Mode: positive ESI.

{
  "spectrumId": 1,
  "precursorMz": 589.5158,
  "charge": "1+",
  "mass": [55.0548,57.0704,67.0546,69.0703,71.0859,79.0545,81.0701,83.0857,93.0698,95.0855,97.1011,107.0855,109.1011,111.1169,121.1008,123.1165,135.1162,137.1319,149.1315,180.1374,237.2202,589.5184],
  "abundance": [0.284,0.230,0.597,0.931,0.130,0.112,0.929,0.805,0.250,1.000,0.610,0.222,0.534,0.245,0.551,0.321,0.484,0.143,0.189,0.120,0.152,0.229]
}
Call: Composition C38H69O4+; not identified further. Confidence 0.99. It comes off at 1335 s.
Peak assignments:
m/z 55.0548 C4H7+
m/z 57.0704 C4H9+
m/z 67.0546 C5H7+
m/z 69.0703 C5H9+
m/z 71.0859 C5H11+
m/z 79.0545 C6H7+
m/z 81.0701 C6H9+
m/z 83.0857 C6H11+
m/z 93.0698 C7H9+
m/z 95.0855 C7H11+
m/z 97.1011 C7H13+
m/z 107.0855 C8H11+
m/z 109.1011 C8H13+
m/z 111.1169 C8H15+
m/z 121.1008 C9H13+
m/z 123.1165 C9H15+
m/z 135.1162 C10H15+
m/z 137.1319 C10H17+
m/z 149.1315 C11H17+
m/z 237.2202 C16H29O+
m/z 589.5184 C38H69O4+ precursor

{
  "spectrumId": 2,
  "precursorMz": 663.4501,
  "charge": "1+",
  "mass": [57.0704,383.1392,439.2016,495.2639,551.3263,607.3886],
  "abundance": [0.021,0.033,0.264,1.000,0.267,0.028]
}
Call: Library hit: Tris(2,4-di-tert-butylphenyl)phosphate; C42H63O4P; [M+H]+; CC(C)(C)c1ccc(OP(=O)(Oc2ccc(C(C)(C)C)cc2C(C)(C)C)Oc2ccc(C(C)(C)C)cc2C(C)(C)C)c(C(C)(C)C)c1. Stereochemistry is not determined. It comes off at 1336 s.
Peak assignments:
m/z 383.1392 C22H24O4P+
m/z 439.2016 C26H32O4P+
m/z 495.2639 C30H40O4P+
m/z 551.3263 C34H48O4P+
m/z 607.3886 C38H56O4P+ loss of C4H8

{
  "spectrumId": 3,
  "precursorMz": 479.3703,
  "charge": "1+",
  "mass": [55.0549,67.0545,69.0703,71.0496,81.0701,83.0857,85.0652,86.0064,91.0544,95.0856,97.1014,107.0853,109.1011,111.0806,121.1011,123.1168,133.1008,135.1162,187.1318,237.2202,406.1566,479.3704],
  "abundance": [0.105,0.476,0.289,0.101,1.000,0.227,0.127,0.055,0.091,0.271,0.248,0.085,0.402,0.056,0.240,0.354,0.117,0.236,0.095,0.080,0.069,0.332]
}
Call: Composition C29H51O5+; not identified further. Confidence 0.97. It comes off at 1336 s.
Peak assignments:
m/z 55.0549 C4H7+
m/z 67.0545 C5H7+
m/z 69.0703 C5H9+
m/z 71.0496 C4H7O+
m/z 81.0701 C6H9+
m/z 83.0857 C6H11+
m/z 85.0652 C5H9O+
m/z 91.0544 C7H7+
m/z 95.0856 C7H11+
m/z 97.1014 C7H13+
m/z 107.0853 C8H11+
m/z 109.1011 C8H13+
m/z 111.0806 C7H11O+
m/z 121.1011 C9H13+
m/z 123.1168 C9H15+
m/z 133.1008 C10H13+
m/z 135.1162 C10H15+
m/z 187.1318 C10H19O3+
m/z 237.2202 C16H29O+
m/z 479.3704 C29H51O5+ precursor

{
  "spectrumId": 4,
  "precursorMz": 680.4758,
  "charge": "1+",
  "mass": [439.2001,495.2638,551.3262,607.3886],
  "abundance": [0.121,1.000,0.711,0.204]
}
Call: Composition C42H67NO4P+; not identified further. Another ion of the same compound would help confirm this. Confidence 0.93. It comes off at 1336 s.
Peak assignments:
m/z 495.2638 C30H40O4P+
m/z 551.3262 C34H48O4P+
m/z 607.3886 C38H56O4P+ loss of C4H11N

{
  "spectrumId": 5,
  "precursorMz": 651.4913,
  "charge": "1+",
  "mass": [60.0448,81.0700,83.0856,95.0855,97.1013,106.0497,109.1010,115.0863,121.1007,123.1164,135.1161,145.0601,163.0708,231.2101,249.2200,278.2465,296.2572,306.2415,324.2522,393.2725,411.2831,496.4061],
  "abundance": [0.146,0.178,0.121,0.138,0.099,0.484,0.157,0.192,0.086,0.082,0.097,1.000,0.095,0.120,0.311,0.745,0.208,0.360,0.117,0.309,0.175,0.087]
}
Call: C37H67N2O7+; most likely C37H66N2O7 as [M+H]+. No structure assigned. Confidence 0.91. It comes off at 1337 s.
Peak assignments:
m/z 60.0448 C2H6NO+
m/z 81.0700 C6H9+
m/z 83.0856 C6H11+
m/z 95.0855 C7H11+
m/z 97.1013 C7H13+
m/z 106.0497 C3H8NO3+
m/z 109.1010 C8H13+
m/z 115.0863 C5H11N2O+
m/z 121.1007 C9H13+
m/z 123.1164 C9H15+
m/z 135.1161 C10H15+
m/z 145.0601 C5H9N2O3+
m/z 163.0708 C5H11N2O4+
m/z 231.2101 C17H27+
m/z 249.2200 C17H29O+
m/z 278.2465 C18H32NO+
m/z 296.2572 C18H34NO2+
m/z 306.2415 C19H32NO2+
m/z 324.2522 C19H34NO3+
m/z 393.2725 C22H37N2O4+
m/z 411.2831 C22H39N2O5+

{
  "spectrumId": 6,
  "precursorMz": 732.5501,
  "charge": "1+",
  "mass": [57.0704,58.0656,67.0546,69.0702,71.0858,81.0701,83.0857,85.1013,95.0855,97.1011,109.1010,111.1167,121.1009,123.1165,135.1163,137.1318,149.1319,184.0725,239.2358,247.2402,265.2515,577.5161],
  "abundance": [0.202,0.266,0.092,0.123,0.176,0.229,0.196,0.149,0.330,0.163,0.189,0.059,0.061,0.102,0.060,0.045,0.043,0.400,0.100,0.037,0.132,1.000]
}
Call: C40H79NO8P+; most likely C40H78NO8P as [M+H]+. No structure assigned. Confidence 0.99. It comes off at 1338 s.
Candidates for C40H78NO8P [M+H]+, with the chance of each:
PE-NMe(18:0/16:1(9Z)), CCCCCCC=CCCCCCCCC(=O)OC(COC(=O)CCCCCCCCCCCCCCCCC)COP(=O)(O)OCCNC 0.19
PE-NMe(16:1(9Z)/18:0), CCCCCCC=CCCCCCCCC(=O)OCC(COP(=O)(O)OCCNC)OC(=O)CCCCCCCCCCCCCCCCC 0.16
none of these 0.65
Peak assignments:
m/z 57.0704 C4H9+
m/z 58.0656 C3H8N+
m/z 67.0546 C5H7+
m/z 69.0702 C5H9+
m/z 71.0858 C5H11+
m/z 81.0701 C6H9+
m/z 83.0857 C6H11+
m/z 85.1013 C6H13+
m/z 95.0855 C7H11+
m/z 97.1011 C7H13+
m/z 109.1010 C8H13+
m/z 111.1167 C8H15+
m/z 121.1009 C9H13+
m/z 123.1165 C9H15+
m/z 135.1163 C10H15+
m/z 137.1318 C10H17+
m/z 149.1319 C11H17+
m/z 184.0725 C5H15NO4P+
m/z 239.2358 C16H31O+
m/z 265.2515 C18H33O+
m/z 577.5161 C37H69O4+

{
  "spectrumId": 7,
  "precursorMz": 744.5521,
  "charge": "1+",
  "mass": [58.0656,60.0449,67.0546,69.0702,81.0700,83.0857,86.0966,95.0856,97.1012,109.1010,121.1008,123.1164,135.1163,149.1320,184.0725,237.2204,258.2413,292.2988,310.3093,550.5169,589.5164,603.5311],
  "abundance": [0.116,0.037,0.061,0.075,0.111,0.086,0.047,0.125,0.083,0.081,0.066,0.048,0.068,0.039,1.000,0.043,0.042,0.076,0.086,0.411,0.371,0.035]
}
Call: Composition C41H79NO8P+; not identified further. Likely class: Glycerophospholipids. Confidence 0.99. It comes off at 1339 s.
Peak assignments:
m/z 58.0656 C3H8N+
m/z 67.0546 C5H7+
m/z 69.0702 C5H9+
m/z 81.0700 C6H9+
m/z 83.0857 C6H11+
m/z 86.0966 C5H12N+
m/z 95.0856 C7H11+
m/z 97.1012 C7H13+
m/z 109.1010 C8H13+
m/z 121.1008 C9H13+
m/z 123.1164 C9H15+
m/z 135.1163 C10H15+
m/z 184.0725 C5H15NO4P+
m/z 237.2204 C16H29O+
m/z 258.2413 C15H32NO2+
m/z 292.2988 C20H38N+
m/z 310.3093 C20H40NO+
m/z 550.5169 C35H68NO3+
m/z 589.5164 C38H69O4+

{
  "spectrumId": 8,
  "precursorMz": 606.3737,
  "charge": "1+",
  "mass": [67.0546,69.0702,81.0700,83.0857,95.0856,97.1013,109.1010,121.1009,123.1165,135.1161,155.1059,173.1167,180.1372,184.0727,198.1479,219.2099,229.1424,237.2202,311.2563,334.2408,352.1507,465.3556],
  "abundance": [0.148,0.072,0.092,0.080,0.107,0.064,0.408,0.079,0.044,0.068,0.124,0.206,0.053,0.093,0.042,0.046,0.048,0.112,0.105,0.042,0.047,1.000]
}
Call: Composition C30H57NO9P+; not identified further. Confidence 0.97. It comes off at 1340 s.
Peak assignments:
m/z 67.0546 C5H7+
m/z 69.0702 C5H9+
m/z 81.0700 C6H9+
m/z 83.0857 C6H11+
m/z 95.0856 C7H11+
m/z 97.1013 C7H13+
m/z 109.1010 C8H13+
m/z 121.1009 C9H13+
m/z 123.1165 C9H15+
m/z 135.1161 C10H15+
m/z 155.1059 C9H15O2+
m/z 173.1167 C9H17O3+
m/z 180.1372 C11H18NO+
m/z 184.0727 C5H15NO4P+
m/z 198.1479 C11H20NO2+
m/z 219.2099 C16H27+
m/z 229.1424 C12H21O4+
m/z 237.2202 C16H29O+
m/z 311.2563 C19H35O3+
m/z 352.1507 C14H27NO7P+
m/z 465.3556 C28H49O5+

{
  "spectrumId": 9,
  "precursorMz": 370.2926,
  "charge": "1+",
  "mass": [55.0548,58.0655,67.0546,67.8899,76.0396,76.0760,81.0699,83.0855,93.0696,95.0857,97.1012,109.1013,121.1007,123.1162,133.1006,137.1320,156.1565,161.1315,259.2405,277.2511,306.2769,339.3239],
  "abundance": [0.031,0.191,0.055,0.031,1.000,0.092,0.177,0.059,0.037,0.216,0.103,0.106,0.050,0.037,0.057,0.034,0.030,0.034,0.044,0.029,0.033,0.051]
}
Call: Composition C21H40NO4+; not identified further. Confidence 1.00. It comes off at 1341 s.
Peak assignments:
m/z 58.0655 C3H8N+
m/z 67.0546 C5H7+
m/z 76.0396 C2H6NO2+
m/z 76.0760 C3H10NO+
m/z 81.0699 C6H9+
m/z 83.0855 C6H11+
m/z 95.0857 C7H11+
m/z 97.1012 C7H13+
m/z 109.1013 C8H13+
m/z 121.1007 C9H13+
m/z 133.1006 C10H13+
m/z 259.2405 C19H31+

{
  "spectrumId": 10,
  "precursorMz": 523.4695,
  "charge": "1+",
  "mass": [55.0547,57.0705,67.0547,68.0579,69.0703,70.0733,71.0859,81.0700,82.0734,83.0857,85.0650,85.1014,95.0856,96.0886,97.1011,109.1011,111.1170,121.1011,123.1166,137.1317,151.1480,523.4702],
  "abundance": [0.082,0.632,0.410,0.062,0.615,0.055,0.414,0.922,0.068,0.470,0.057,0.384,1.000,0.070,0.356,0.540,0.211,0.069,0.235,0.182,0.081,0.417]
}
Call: C33H63O4+ fits the precursor and fragments; [M+H]+ of C33H62O4. Structure not assigned. It comes off at 1342 s.
Peak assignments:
m/z 55.0547 C4H7+
m/z 57.0705 C4H9+
m/z 67.0547 C5H7+
m/z 69.0703 C5H9+
m/z 71.0859 C5H11+
m/z 81.0700 C6H9+
m/z 83.0857 C6H11+
m/z 85.0650 C5H9O+
m/z 85.1014 C6H13+
m/z 95.0856 C7H11+
m/z 97.1011 C7H13+
m/z 109.1011 C8H13+
m/z 111.1170 C8H15+
m/z 121.1011 C9H13+
m/z 123.1166 C9H15+
m/z 137.1317 C10H17+
m/z 151.1480 C11H19+
m/z 523.4702 C33H63O4+ precursor

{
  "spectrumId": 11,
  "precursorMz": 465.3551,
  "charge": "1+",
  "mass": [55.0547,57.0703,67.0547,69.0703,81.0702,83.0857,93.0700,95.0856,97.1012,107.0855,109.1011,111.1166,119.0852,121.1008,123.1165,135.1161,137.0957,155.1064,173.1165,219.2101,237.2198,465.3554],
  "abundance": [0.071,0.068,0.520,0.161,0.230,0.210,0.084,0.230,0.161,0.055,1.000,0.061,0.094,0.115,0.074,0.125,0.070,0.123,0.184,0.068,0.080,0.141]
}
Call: Ion formula probably C28H49O5+. May be an in-source fragment. Confidence 0.86. It comes off at 1343 s.
Peak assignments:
m/z 55.0547 C4H7+
m/z 57.0703 C4H9+
m/z 67.0547 C5H7+
m/z 69.0703 C5H9+
m/z 81.0702 C6H9+
m/z 83.0857 C6H11+
m/z 93.0700 C7H9+
m/z 95.0856 C7H11+
m/z 97.1012 C7H13+
m/z 107.0855 C8H11+
m/z 109.1011 C8H13+
m/z 111.1166 C8H15+
m/z 119.0852 C9H11+
m/z 121.1008 C9H13+
m/z 123.1165 C9H15+
m/z 135.1161 C10H15+
m/z 137.0957 C9H13O+
m/z 155.1064 C9H15O2+
m/z 173.1165 C9H17O3+
m/z 219.2101 C16H27+
m/z 465.3554 C28H49O5+ precursor

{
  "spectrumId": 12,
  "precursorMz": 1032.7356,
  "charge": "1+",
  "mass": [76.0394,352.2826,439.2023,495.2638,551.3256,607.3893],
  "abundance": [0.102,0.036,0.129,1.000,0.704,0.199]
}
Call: No annotation. It comes off at 1343 s.

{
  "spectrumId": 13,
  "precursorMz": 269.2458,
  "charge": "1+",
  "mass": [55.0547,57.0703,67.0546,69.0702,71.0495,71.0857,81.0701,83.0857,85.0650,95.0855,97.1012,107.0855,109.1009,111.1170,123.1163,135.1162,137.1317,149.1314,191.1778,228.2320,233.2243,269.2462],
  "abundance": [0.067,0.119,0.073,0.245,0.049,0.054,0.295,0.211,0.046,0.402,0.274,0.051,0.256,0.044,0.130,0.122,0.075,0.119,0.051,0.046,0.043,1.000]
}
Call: Composition C17H33O2+; not identified further. Confidence 1.00. It comes off at 1344 s.
Peak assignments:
m/z 55.0547 C4H7+
m/z 57.0703 C4H9+
m/z 67.0546 C5H7+
m/z 69.0702 C5H9+
m/z 71.0495 C4H7O+
m/z 71.0857 C5H11+
m/z 81.0701 C6H9+
m/z 83.0857 C6H11+
m/z 85.0650 C5H9O+
m/z 95.0855 C7H11+
m/z 97.1012 C7H13+
m/z 107.0855 C8H11+
m/z 109.1009 C8H13+
m/z 111.1170 C8H15+
m/z 123.1163 C9H15+
m/z 135.1162 C10H15+
m/z 137.1317 C10H17+
m/z 269.2462 C17H33O2+ precursor

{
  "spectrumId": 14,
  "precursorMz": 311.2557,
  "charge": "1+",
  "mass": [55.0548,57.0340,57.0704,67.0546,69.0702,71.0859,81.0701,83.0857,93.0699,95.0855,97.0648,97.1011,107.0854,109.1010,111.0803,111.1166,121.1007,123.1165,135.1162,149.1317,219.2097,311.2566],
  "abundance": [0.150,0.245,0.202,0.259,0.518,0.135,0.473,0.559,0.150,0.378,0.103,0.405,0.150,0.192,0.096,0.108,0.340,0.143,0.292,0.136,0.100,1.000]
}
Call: Composition C19H35O3+; not identified further. May be an in-source fragment. Confidence 1.00. It comes off at 1344 s.
Peak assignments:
m/z 55.0548 C4H7+
m/z 57.0340 C3H5O+
m/z 57.0704 C4H9+
m/z 67.0546 C5H7+
m/z 69.0702 C5H9+
m/z 71.0859 C5H11+
m/z 81.0701 C6H9+
m/z 83.0857 C6H11+
m/z 93.0699 C7H9+
m/z 95.0855 C7H11+
m/z 97.0648 C6H9O+
m/z 97.1011 C7H13+
m/z 107.0854 C8H11+
m/z 109.1010 C8H13+
m/z 111.0803 C7H11O+
m/z 111.1166 C8H15+
m/z 121.1007 C9H13+
m/z 123.1165 C9H15+
m/z 135.1162 C10H15+
m/z 149.1317 C11H17+
m/z 219.2097 C16H27+ loss of C3H8O3
m/z 311.2566 C19H35O3+ precursor

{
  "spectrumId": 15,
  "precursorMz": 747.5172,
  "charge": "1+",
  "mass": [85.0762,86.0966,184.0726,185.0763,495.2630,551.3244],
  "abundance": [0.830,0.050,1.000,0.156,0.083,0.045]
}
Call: Unknown. It comes off at 1344 s.

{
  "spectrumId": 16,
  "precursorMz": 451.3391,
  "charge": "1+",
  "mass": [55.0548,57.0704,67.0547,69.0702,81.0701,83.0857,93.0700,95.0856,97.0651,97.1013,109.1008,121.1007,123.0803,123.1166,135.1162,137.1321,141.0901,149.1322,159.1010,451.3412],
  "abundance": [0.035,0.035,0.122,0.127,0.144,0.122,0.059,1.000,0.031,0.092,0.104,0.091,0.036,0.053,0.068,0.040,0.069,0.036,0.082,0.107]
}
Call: Composition C27H47O5+; not identified further. Confidence 0.96. It comes off at 1344 s.
Peak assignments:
m/z 67.0547 C5H7+
m/z 69.0702 C5H9+
m/z 81.0701 C6H9+
m/z 83.0857 C6H11+
m/z 93.0700 C7H9+
m/z 95.0856 C7H11+
m/z 97.1013 C7H13+
m/z 109.1008 C8H13+
m/z 121.1007 C9H13+
m/z 123.1166 C9H15+
m/z 135.1162 C10H15+
m/z 137.1321 C10H17+
m/z 141.0901 C8H13O2+
m/z 159.1010 C8H15O3+
m/z 451.3412 C27H47O5+ precursor

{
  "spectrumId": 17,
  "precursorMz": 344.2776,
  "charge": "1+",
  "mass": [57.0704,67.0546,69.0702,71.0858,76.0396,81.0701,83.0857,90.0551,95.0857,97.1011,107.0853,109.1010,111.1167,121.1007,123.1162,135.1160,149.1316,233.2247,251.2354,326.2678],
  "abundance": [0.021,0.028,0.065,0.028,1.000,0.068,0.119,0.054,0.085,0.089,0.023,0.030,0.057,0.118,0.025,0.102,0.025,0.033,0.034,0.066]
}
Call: Composition C19H38NO4+; not identified further. Likely class: Carboxylic acids and derivatives. Confidence 1.00. It comes off at 1345 s.
Peak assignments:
m/z 69.0702 C5H9+
m/z 76.0396 C2H6NO2+
m/z 81.0701 C6H9+
m/z 83.0857 C6H11+
m/z 90.0551 C3H8NO2+
m/z 95.0857 C7H11+
m/z 97.1011 C7H13+
m/z 111.1167 C8H15+
m/z 121.1007 C9H13+
m/z 135.1160 C10H15+
m/z 326.2678 C19H36NO3+ loss of H2O

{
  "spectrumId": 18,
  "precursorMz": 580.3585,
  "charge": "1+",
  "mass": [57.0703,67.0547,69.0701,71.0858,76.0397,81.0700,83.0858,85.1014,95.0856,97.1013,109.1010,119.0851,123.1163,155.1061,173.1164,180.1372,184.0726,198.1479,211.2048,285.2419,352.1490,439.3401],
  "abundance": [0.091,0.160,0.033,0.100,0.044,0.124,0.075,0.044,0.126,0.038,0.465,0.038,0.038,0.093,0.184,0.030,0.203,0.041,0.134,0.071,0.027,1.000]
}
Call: Composition C28H55NO9P+; not identified further. Confidence 1.00. It comes off at 1345 s.
Peak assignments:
m/z 57.0703 C4H9+
m/z 67.0547 C5H7+
m/z 71.0858 C5H11+
m/z 76.0397 C2H6NO2+
m/z 81.0700 C6H9+
m/z 83.0858 C6H11+
m/z 85.1014 C6H13+
m/z 95.0856 C7H11+
m/z 109.1010 C8H13+
m/z 155.1061 C9H15O2+
m/z 173.1164 C9H17O3+
m/z 184.0726 C5H15NO4P+
m/z 198.1479 C11H20NO2+
m/z 211.2048 C14H27O+
m/z 285.2419 C17H33O3+
m/z 439.3401 C26H47O5+

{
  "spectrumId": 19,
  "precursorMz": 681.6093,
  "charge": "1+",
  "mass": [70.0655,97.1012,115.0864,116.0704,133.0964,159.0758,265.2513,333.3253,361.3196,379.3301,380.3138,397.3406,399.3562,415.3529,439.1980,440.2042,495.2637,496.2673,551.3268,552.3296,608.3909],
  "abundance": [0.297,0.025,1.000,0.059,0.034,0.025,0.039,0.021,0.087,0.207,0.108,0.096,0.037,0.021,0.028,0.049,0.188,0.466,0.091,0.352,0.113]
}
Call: C41H81N2O5+; most likely C41H80N2O5 as [M+H]+. No structure assigned. Confidence 1.00. It comes off at 1346 s.
Candidates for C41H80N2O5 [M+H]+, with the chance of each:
CCCCCCCCCCCCCCCCCC(=O)OC(CCCCCCCCCCCCCCC)CC(=O)NC(CCCN)C(=O)O 0.43
CCCCCCCCCCCCCCCCCC(=O)OC(CCCCCCCCC)CCCCCCCC(=O)NC(CCCN)C(=O)O 0.06
none of these 0.51
Peak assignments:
m/z 70.0655 C4H8N+
m/z 115.0864 C5H11N2O+
m/z 116.0704 C5H10NO2+
m/z 361.3196 C23H41N2O+
m/z 379.3301 C23H43N2O2+
m/z 380.3138 C23H42NO3+
m/z 397.3406 C23H45N2O3+

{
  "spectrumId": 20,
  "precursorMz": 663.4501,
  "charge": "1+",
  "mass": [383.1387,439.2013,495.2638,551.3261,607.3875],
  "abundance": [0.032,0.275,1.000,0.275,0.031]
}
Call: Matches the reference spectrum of Tris(2,4-di-tert-butylphenyl)phosphate. Formula C42H63O4P, ion [M+H]+, structure CC(C)(C)c1ccc(OP(=O)(Oc2ccc(C(C)(C)C)cc2C(C)(C)C)Oc2ccc(C(C)(C)C)cc2C(C)(C)C)c(C(C)(C)C)c1. It comes off at 1346 s.
Peak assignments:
m/z 383.1387 C22H24O4P+
m/z 439.2013 C26H32O4P+
m/z 495.2638 C30H40O4P+
m/z 551.3261 C34H48O4P+
m/z 607.3875 C38H56O4P+ loss of C4H8

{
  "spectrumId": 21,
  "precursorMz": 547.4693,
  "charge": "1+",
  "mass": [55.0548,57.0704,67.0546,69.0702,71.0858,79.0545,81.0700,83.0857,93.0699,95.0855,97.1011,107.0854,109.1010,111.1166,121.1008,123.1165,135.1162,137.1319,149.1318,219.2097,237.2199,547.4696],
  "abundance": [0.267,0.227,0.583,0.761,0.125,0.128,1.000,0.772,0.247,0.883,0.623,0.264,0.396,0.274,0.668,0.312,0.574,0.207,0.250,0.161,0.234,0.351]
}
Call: Composition C35H63O4+; not identified further. Likely class: Glycerolipids. Confidence 0.99. It comes off at 1346 s.
Peak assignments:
m/z 55.0548 C4H7+
m/z 57.0704 C4H9+
m/z 67.0546 C5H7+
m/z 69.0702 C5H9+
m/z 71.0858 C5H11+
m/z 79.0545 C6H7+
m/z 81.0700 C6H9+
m/z 83.0857 C6H11+
m/z 93.0699 C7H9+
m/z 95.0855 C7H11+
m/z 97.1011 C7H13+
m/z 107.0854 C8H11+
m/z 109.1010 C8H13+
m/z 111.1166 C8H15+
m/z 121.1008 C9H13+
m/z 123.1165 C9H15+
m/z 135.1162 C10H15+
m/z 137.1319 C10H17+
m/z 149.1318 C11H17+
m/z 219.2097 C16H27+
m/z 237.2199 C16H29O+
m/z 547.4696 C35H63O4+ precursor

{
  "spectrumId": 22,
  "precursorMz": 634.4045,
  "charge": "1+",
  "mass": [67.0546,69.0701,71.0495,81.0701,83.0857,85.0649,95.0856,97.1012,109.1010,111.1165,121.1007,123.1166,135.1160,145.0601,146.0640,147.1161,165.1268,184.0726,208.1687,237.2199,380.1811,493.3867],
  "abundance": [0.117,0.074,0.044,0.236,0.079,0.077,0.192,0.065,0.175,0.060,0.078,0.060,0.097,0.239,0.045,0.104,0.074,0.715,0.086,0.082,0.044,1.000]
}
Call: Composition C32H61NO9P+; not identified further. Confidence 0.96. It comes off at 1346 s.
Peak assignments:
m/z 67.0546 C5H7+
m/z 69.0701 C5H9+
m/z 71.0495 C4H7O+
m/z 81.0701 C6H9+
m/z 83.0857 C6H11+
m/z 85.0649 C5H9O+
m/z 95.0856 C7H11+
m/z 97.1012 C7H13+
m/z 109.1010 C8H13+
m/z 111.1165 C8H15+
m/z 121.1007 C9H13+
m/z 123.1166 C9H15+
m/z 135.1160 C10H15+
m/z 147.1161 C11H15+
m/z 165.1268 C11H17O+
m/z 184.0726 C5H15NO4P+
m/z 208.1687 C13H22NO+
m/z 237.2199 C16H29O+
m/z 380.1811 C16H31NO7P+
m/z 493.3867 C30H53O5+

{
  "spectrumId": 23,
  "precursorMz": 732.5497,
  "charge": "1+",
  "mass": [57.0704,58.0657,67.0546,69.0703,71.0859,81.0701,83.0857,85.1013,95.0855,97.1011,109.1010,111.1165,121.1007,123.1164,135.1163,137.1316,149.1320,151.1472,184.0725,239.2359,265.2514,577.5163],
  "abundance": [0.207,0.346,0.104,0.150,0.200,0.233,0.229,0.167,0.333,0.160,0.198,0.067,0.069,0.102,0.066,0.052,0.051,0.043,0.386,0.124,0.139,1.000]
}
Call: C40H79NO8P+; most likely C40H78NO8P as [M+H]+. No structure assigned. Confidence 0.99. It comes off at 1349 s.
Candidates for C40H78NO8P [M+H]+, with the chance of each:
PE-NMe(18:0/16:1(9Z)), CCCCCCC=CCCCCCCCC(=O)OC(COC(=O)CCCCCCCCCCCCCCCCC)COP(=O)(O)OCCNC 0.19
PE-NMe(16:1(9Z)/18:0), CCCCCCC=CCCCCCCCC(=O)OCC(COP(=O)(O)OCCNC)OC(=O)CCCCCCCCCCCCCCCCC 0.16
none of these 0.65
Peak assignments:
m/z 57.0704 C4H9+
m/z 58.0657 C3H8N+
m/z 67.0546 C5H7+
m/z 69.0703 C5H9+
m/z 71.0859 C5H11+
m/z 81.0701 C6H9+
m/z 83.0857 C6H11+
m/z 85.1013 C6H13+
m/z 95.0855 C7H11+
m/z 97.1011 C7H13+
m/z 109.1010 C8H13+
m/z 111.1165 C8H15+
m/z 121.1007 C9H13+
m/z 123.1164 C9H15+
m/z 135.1163 C10H15+
m/z 137.1316 C10H17+
m/z 149.1320 C11H17+
m/z 151.1472 C11H19+
m/z 184.0725 C5H15NO4P+
m/z 239.2359 C16H31O+
m/z 265.2514 C18H33O+
m/z 577.5163 C37H69O4+

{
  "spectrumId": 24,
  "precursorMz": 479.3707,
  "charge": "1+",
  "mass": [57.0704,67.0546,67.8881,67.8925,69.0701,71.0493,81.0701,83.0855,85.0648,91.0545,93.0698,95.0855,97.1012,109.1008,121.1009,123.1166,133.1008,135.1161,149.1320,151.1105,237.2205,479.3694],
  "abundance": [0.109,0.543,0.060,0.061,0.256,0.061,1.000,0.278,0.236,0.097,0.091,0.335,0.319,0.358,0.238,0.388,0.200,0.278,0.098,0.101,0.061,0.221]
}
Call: Composition C29H51O5+; not identified further. Confidence 0.97. It comes off at 1350 s.
Peak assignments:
m/z 57.0704 C4H9+
m/z 67.0546 C5H7+
m/z 69.0701 C5H9+
m/z 71.0493 C4H7O+
m/z 81.0701 C6H9+
m/z 83.0855 C6H11+
m/z 85.0648 C5H9O+
m/z 91.0545 C7H7+
m/z 93.0698 C7H9+
m/z 95.0855 C7H11+
m/z 97.1012 C7H13+
m/z 109.1008 C8H13+
m/z 121.1009 C9H13+
m/z 123.1166 C9H15+
m/z 133.1008 C10H13+
m/z 135.1161 C10H15+
m/z 149.1320 C11H17+
m/z 237.2205 C16H29O+
m/z 479.3694 C29H51O5+ precursor

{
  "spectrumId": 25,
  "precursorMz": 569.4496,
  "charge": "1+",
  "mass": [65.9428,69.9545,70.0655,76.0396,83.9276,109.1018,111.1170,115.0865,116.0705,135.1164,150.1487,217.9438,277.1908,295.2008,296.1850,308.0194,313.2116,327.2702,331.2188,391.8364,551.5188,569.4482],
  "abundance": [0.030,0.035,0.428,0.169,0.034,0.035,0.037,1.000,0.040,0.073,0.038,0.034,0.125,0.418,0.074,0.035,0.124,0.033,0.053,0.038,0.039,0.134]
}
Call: C32H61N2O6+; most likely C32H60N2O6 as [M+H]+. No structure assigned. Likely class: Carboxylic acids and derivatives. Confidence 0.92. It comes off at 1350 s.
Peak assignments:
m/z 70.0655 C4H8N+
m/z 76.0396 C2H6NO2+
m/z 115.0865 C5H11N2O+
m/z 135.1164 C10H15+
m/z 277.1908 C16H25N2O2+
m/z 295.2008 C16H27N2O3+
m/z 296.1850 C16H26NO4+
m/z 313.2116 C16H29N2O4+
m/z 569.4482 C32H61N2O6+ precursor

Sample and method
Organism or sample type: Lutibacter oceani
MS platform: Q Exactive Plus
Preparation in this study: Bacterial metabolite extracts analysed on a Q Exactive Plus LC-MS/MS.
Material: bacterial metabolite extract
Setting: Wadden Sea isolate
Dataset: microbeMASST submission MPI Bremen
Keywords: Bacteria, Metabolite extract
MassIVE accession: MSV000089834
